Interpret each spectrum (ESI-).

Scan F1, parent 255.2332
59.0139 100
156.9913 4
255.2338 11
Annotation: Ion C16H31O2-, likely [M-H]- of C16H32O2; structure open. Class: Fatty Acyls. It comes off at 486 s. CE 77.
Chance of each structure for C16H32O2 [M-H]-: Palmitic acid, CCCCCCCCCCCCCCCC(=O)O, p=0.30 | Tetradecyl acetate, CCCCCCCCCCCCCCOC(C)=O, p=0.07 | not listed, p=0.63
Peaks: m/z 59.0139 C2H3O2- | m/z 255.2338 precursor

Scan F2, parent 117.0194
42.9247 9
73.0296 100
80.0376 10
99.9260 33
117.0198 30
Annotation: Composition C4H5O4-; not identified further. It comes off at 523 s. CE 77.
Peaks: m/z 73.0296 C3H5O2- | m/z 117.0198 precursor

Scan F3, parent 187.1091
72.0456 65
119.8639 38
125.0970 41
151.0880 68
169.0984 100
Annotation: Ion C8H15N2O3-, likely [M-H]- of C8H16N2O3; structure open. It comes off at 620 s. CE 77.
Chance of each structure for C8H16N2O3 [M-H]-: Succinate acylated putrescine, NCCCCNC(=O)CCC(=O)O, p=0.08 | CC(C)NC(=O)CCC(N)C(=O)O, p=0.05 | 4-hydroxyoctanediamide, NC(=O)CCCC(O)CCC(N)=O, p=0.05 | not listed, p=0.82
Peaks: m/z 72.0456 C3H6NO- | m/z 151.0880 C8H11N2O- | m/z 169.0984 C8H13N2O2-

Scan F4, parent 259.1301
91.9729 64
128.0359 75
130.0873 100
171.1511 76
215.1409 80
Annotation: Composition C11H19N2O5-; not identified further. It comes off at 630 s. CE 77.
Peaks: m/z 128.0359 C5H6NO3- | m/z 130.0873 C6H12NO2- | m/z 171.1511 C9H19N2O- | m/z 215.1409 C10H19N2O3-

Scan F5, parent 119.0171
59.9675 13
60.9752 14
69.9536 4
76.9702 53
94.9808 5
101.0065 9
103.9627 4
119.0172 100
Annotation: Ion formula probably C4H7O2S-. Class: Sulfonyls. It comes off at 670 s. CE 77.
Peaks: m/z 60.9752 CHOS- | m/z 76.9702 CHO2S- | m/z 101.0065 C4H5OS- | m/z 119.0172 precursor

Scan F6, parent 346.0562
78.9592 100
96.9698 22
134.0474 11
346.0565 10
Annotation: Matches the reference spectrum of adenosine 5'-monophosphate. Formula C10H14N5O7P, ion [M-H]-, structure Nc1ncnc2c1ncn2C1OC(COP(=O)(O)O)C(O)C1O. The isomer 3'-AMP (Nc1ncnc2c1ncn2C1OC(CO)C(OP(=O)(O)O)C1O) fits about as well. It comes off at 676 s. CE 77.
Peaks: m/z 78.9592 O3P- | m/z 96.9698 H2O4P- | m/z 134.0474 C5H4N5- | m/z 346.0565 precursor

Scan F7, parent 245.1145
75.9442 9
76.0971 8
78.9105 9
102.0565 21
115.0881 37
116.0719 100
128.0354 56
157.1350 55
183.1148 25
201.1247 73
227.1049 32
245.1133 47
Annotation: [M-H]- of Val-Glu (C10H18N2O5); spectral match. CC(C)C(N)C(=O)NC(CCC(=O)O)C(=O)O. It comes off at 676 s. CE 77.
Peaks: m/z 102.0565 C4H8NO2- | m/z 115.0881 C5H11N2O- (*NC(=O)C(N)C(C)C) | m/z 116.0719 C5H10NO2- | m/z 128.0354 C5H6NO3- | m/z 157.1350 C8H17N2O- | m/z 183.1148 C9H15N2O2- | m/z 201.1247 C9H17N2O3- | m/z 227.1049 C10H15N2O4- | m/z 245.1133 precursor

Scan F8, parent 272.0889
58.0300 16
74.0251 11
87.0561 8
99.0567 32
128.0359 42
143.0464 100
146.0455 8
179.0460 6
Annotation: Composition C10H14N3O6-; not identified further. It comes off at 678 s. CE 77.
Peaks: m/z 58.0300 C2H4NO- | m/z 74.0251 C2H4NO2- | m/z 87.0561 C3H7N2O- | m/z 99.0567 C4H7N2O- | m/z 128.0359 C5H6NO3- | m/z 143.0464 C5H7N2O3- | m/z 146.0455 C5H8NO4- | m/z 179.0460 C8H7N2O3-

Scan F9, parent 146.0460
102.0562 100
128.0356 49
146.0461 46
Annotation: Best structure, with high confidence: glutamic acid, NC(CCC(=O)O)C(=O)O (C5H9NO4, [M-H]-). It comes off at 692 s. CE 77.
Chance of each structure for C5H9NO4 [M-H]-: glutamic acid, NC(CCC(=O)O)C(=O)O, p=0.96 | not listed, p=0.04
Peaks: m/z 102.0562 C4H8NO2- | m/z 128.0356 C5H6NO3- | m/z 146.0461 precursor

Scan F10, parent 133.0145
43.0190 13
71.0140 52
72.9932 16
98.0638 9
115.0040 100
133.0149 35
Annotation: Composition C4H5O5-; not identified further. It comes off at 693 s. CE 77.
Peaks: m/z 43.0190 C2H3O- | m/z 71.0140 C3H3O2- | m/z 72.9932 C2HO3- | m/z 115.0040 C4H3O4- | m/z 133.0149 precursor

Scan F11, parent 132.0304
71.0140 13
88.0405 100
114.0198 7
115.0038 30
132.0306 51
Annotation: Best structure, with high confidence: Aspartic acid, NC(CC(=O)O)C(=O)O (C4H7NO4, [M-H]-). Class: Carboxylic acids and derivatives. It comes off at 697 s. CE 77.
Chance of each structure for C4H7NO4 [M-H]-: Aspartic acid, NC(CC(=O)O)C(=O)O, p=0.97 | not listed, p=0.03
Peaks: m/z 71.0140 C3H3O2- | m/z 88.0405 C3H6NO2- | m/z 114.0198 C4H4NO3- | m/z 115.0038 C4H3O4- | m/z 132.0306 precursor

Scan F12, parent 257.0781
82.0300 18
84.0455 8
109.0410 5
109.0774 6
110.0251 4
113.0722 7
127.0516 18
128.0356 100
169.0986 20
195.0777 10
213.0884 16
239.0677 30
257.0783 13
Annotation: Composition C10H13N2O6-; not identified further. It comes off at 704 s. CE 77.
Peaks: m/z 82.0300 C4H4NO- | m/z 84.0455 C4H6NO- | m/z 109.0410 C5H5N2O- | m/z 109.0774 C6H9N2- | m/z 113.0722 C5H9N2O- | m/z 127.0516 C5H7N2O2- | m/z 128.0356 C5H6NO3- | m/z 169.0986 C8H13N2O2- | m/z 195.0777 C9H11N2O3- | m/z 213.0884 C9H13N2O4- | m/z 239.0677 C10H11N2O5- | m/z 257.0783 precursor

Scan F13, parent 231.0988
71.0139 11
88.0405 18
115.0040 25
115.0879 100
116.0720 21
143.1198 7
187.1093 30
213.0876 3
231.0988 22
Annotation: Composition C9H15N2O5-; not identified further. Class: Carboxylic acids and derivatives. It comes off at 706 s. CE 77.
Peaks: m/z 71.0139 C3H3O2- | m/z 88.0405 C3H6NO2- | m/z 115.0040 C4H3O4- | m/z 115.0879 C5H11N2O- | m/z 116.0720 C5H10NO2- | m/z 143.1198 C7H15N2O- | m/z 187.1093 C8H15N2O3- | m/z 231.0988 precursor

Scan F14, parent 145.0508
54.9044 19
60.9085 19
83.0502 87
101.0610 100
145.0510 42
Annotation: Composition C6H9O4-; not identified further. It comes off at 712 s. CE 77.
Peaks: m/z 83.0502 C5H7O- | m/z 101.0610 C5H9O2- | m/z 145.0510 precursor

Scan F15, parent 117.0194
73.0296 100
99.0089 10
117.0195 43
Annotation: Ion C4H5O4-, likely [M-H]- of C4H6O4; structure open. It comes off at 719 s. CE 77.
Chance of each structure for C4H6O4 [M-H]-: Succinic acid, O=C(O)CCC(=O)O, p=0.36 | not listed, p=0.64
Peaks: m/z 73.0296 C3H5O2- | m/z 99.0089 C4H3O3- | m/z 117.0195 precursor

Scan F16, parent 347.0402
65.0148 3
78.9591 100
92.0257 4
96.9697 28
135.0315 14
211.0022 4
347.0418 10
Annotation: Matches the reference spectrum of Inosine-5'-monophosphate. Formula C10H13N4O8P, ion [M-H]-, structure O=c1[nH]cnc2c1ncn2C1OC(COP(=O)(O)O)C(O)C1O. It comes off at 726 s. CE 77.
Peaks: m/z 78.9591 O3P- metaphosphate | m/z 92.0257 C4H2N3- | m/z 96.9697 H2O4P- dihydrogen phosphate | m/z 135.0315 C5H3N4O- (*n1cnc2c(=O)[nH]cnc21) | m/z 347.0418 precursor

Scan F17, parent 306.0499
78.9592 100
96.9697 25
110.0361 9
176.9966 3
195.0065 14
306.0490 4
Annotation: [M-H]- of 2'-deoxycytidine 5'-monophosphate (C9H14N3O7P); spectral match. Nc1ccn(C2CC(O)C(COP(=O)(O)O)O2)c(=O)n1. It comes off at 733 s. CE 77.
Peaks: m/z 78.9592 O3P- metaphosphate | m/z 96.9697 H2O4P- dihydrogen phosphate | m/z 110.0361 C4H4N3O- (*n1ccc(N)nc1=O) | m/z 176.9966 C5H6O5P- | m/z 195.0065 C5H8O6P- (*C1CC(O)C(COP(=O)(O)O)O1) | m/z 306.0490 precursor

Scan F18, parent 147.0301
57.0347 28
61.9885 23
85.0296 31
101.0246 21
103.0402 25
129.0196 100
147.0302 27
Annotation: [M-H]- of 2-Hydroxyglutaric acid (C5H8O5); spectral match. O=C(O)CCC(O)C(=O)O The isomer 3-Hydroxyglutaric acid (O=C(O)CC(O)CC(=O)O) fits about as well. It comes off at 742 s. CE 77.
Peaks: m/z 57.0347 C3H5O- | m/z 85.0296 C4H5O2- | m/z 101.0246 C4H5O3- | m/z 103.0402 C4H7O3- | m/z 129.0196 C5H5O4- | m/z 147.0302 precursor

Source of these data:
Organism: Escherichia coli
Mass spectrometer: Thermo Orbitrap Exploris 240
Material: bacterial cell pellet
Strain: clinical isolate
Time: 0 h
Dose: 4x MIC
Dataset: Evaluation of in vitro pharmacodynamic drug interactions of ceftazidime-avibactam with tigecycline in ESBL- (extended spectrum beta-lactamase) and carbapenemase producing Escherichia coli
